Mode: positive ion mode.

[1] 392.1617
59.0612:80 71.0862:13[C5H11+] 74.0971:20[C4H12N+] 102.1282:16[C6H16N+] 149.0233:100[C8H5O3+] 150.0266:12 151.0754:6[C9H11O2+] 167.0339:11[C8H7O4+] 185.0364:51[C9H10ClO2+] 189.0910:12[C12H13O2+] 199.0519:6[C10H12ClO2+] 206.1176:9[C12H16NO2+] 361.1190:11[C20H22ClO4+ (CH5N lost)] 392.1620:77[precursor]
What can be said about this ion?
C21H27ClNO4+; most likely C21H26ClNO4 as [M+H]+. No structure assigned. Class: Isoquinolines and derivatives. Estimated probability 0.96. RT = 45 s.
Structure candidates for C21H26ClNO4 [M+H]+, most likely first: COc1cc(Cl)c(CC2c3cc(OC)c(OC)cc3CCN2C)cc1OC: 0.15 | COc1cc2c(cc1OC)C(Cc1ccc(OC)c(OC)c1Cl)N(C)CC2 (in silico): 0.04 | not listed: 0.81

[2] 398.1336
71.0498:7[C4H7O+] 74.0971:8 83.0498:17[C5H7O+] 101.0602:4 127.0156:100[C2H8O4P+] 179.0467:9[C6H12O4P+] 197.0573:10[C6H14O5P+] 227.0677:57[C7H16O6P+] 228.0708:3 353.0759:38[C9H23O10P2+ (C2H7N lost)] 354.0795:3
What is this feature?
C11H30NO10P2+; most likely C11H26O10P2 as [M+NH4]+. No structure assigned. Estimated probability 0.92. RT = 40 s.
Structure candidates for C11H26O10P2 [M+NH4]+, most likely first: CCOP(=O)(OCC)OCC(CO)(CO)COP(=O)(OC)OC (in silico): 0.22 | not listed: 0.78

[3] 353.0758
59.0500:4 59.0612:11 71.0498:7[C4H7O+] 83.0498:15[C5H7O+] 103.0758:19[C5H11O2+] 127.0156:100[C2H8O4P+] 179.0466:8[C6H12O4P+] 197.0574:9[C6H14O5P+] 227.0677:48[C7H16O6P+] 353.0758:7[precursor]
What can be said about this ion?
C9H23O10P2+; most likely C9H22O10P2 as [M+H]+. No structure assigned. Estimated probability 0.92. RT = 39 s.
Structure candidates for C9H22O10P2 [M+H]+, most likely first: COP(=O)(OC)OCC(CO)(CO)COP(=O)(OC)OC (in silico): 0.21 | not listed: 0.79

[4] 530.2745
59.0611:10 74.0607:13[C3H8NO+] 74.0971:11[C4H12N+] 101.0602:11[C5H9O2+] 114.0659:6 116.0709:47[C5H10NO2+] 151.0753:17[C9H11O2+] 165.0912:11[C10H13O2+] 189.0907:19[C12H13O2+] 216.1230:100[C10H18NO4+] 217.1261:7 327.1596:6[C20H23O4+] 370.2013:8[C22H28NO4+] 530.2755:88[precursor]
Best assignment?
C29H40NO8+; most likely C29H40NO8 as [M]+. No structure assigned. Class: Isoquinolines and derivatives. Estimated probability 0.95. RT = 43 s

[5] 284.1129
119.0493:28[C8H7O+] 120.0528:4 126.0187:3 134.0602:3 166.0497:18[C8H8NO3+] 178.0496:4[C9H8NO3+] 180.0657:5[C9H10NO3+] 181.0858:8[C10H13O3+] 206.0808:3 210.0759:100[C10H12NO4+ (C3H6O2 lost)] 211.0795:8 252.0864:47[C12H14NO5+ (CH4O lost)] 253.0896:5 284.1130:13[precursor]
Annotation?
C13H18NO6+; most likely C13H17NO6 as [M+H]+. No structure assigned. Estimated probability 0.94. RT = 49 s

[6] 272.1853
58.0660:100[C3H8N+] 59.0612:18 81.0705:12[C6H9+] 84.0814:8[C5H10N+] 88.1127:27[C5H14N+] 96.9223:35 98.9195:13 115.0392:8[C5H7O3+] 123.1171:27[C9H15+] 140.1436:9[C9H18N+] 180.0655:6 208.0605:6 226.0825:6 272.1855:90[precursor]
Annotation?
C14H26NO4+; most likely C14H25NO4 as [M+H]+. No structure assigned. Estimated probability 0.95. RT = 42 s.
Structure candidates for C14H25NO4 [M+H]+, most likely first: CC1(C)CC(OC(=O)CCCC(=O)O)CC(C)(C)N1: 0.28 | COC(=O)CCC(=O)OC1CC(C)(C)NC(C)(C)C1: 0.21 | not listed: 0.51

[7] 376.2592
57.0707:13[C4H9+] 59.0612:6[C2H7N2+] 74.0971:8[C4H12N+] 88.1127:6[C5H14N+] 126.0550:2[C6H8NO2+] 197.0575:3 209.1285:8[C11H17N2O2+] 218.1287:3[C12H16N3O+] 275.1757:5[C16H23N2O2+] 292.2025:8[C16H26N3O2+ (C5H8O lost)] 293.1841:8 302.1858:12[C17H24N3O2+ (C4H10O lost)] 358.2492:1[C21H32N3O2+ (H2O lost)] 376.2593:100[precursor]
What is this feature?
C21H34N3O3+; most likely C21H33N3O3 as [M+H]+. No structure assigned. Estimated probability 0.94. RT = 52 s.
Structure candidates for C21H33N3O3 [M+H]+, most likely first: CC(C)(C)C(=O)Nc1cc(NC(=O)C(C)(C)C)cc(NC(=O)C(C)(C)C)c1: 0.44 | N-[3,5-bis(2-methylbutanoylamino)phenyl]-2-methylbutanamide, CCC(C)C(=O)Nc1cc(NC(=O)C(C)CC)cc(NC(=O)C(C)CC)c1: 0.04 | CC(C)(C)C(=O)Nc1cccc(NC(=O)C(C)(C)C)c1NC(=O)C(C)(C)C: 0.04 | not listed: 0.48

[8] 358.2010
59.0612:43 151.0754:28[C9H11O2+] 158.0726:4 165.0909:6[C10H13O2+] 174.0675:6 189.0911:23[C12H13O2+] 206.1176:100[C12H16NO2+] 207.1212:7 296.1406:4 327.1587:7[C20H23O4+ (CH5N lost)] 358.2010:54[precursor]
What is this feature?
Ion formula C21H28NO4+; adduct and structure open. Class: Isoquinolines and derivatives. Estimated probability 1.00. RT = 39 s

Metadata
Organism: Homo sapiens
Study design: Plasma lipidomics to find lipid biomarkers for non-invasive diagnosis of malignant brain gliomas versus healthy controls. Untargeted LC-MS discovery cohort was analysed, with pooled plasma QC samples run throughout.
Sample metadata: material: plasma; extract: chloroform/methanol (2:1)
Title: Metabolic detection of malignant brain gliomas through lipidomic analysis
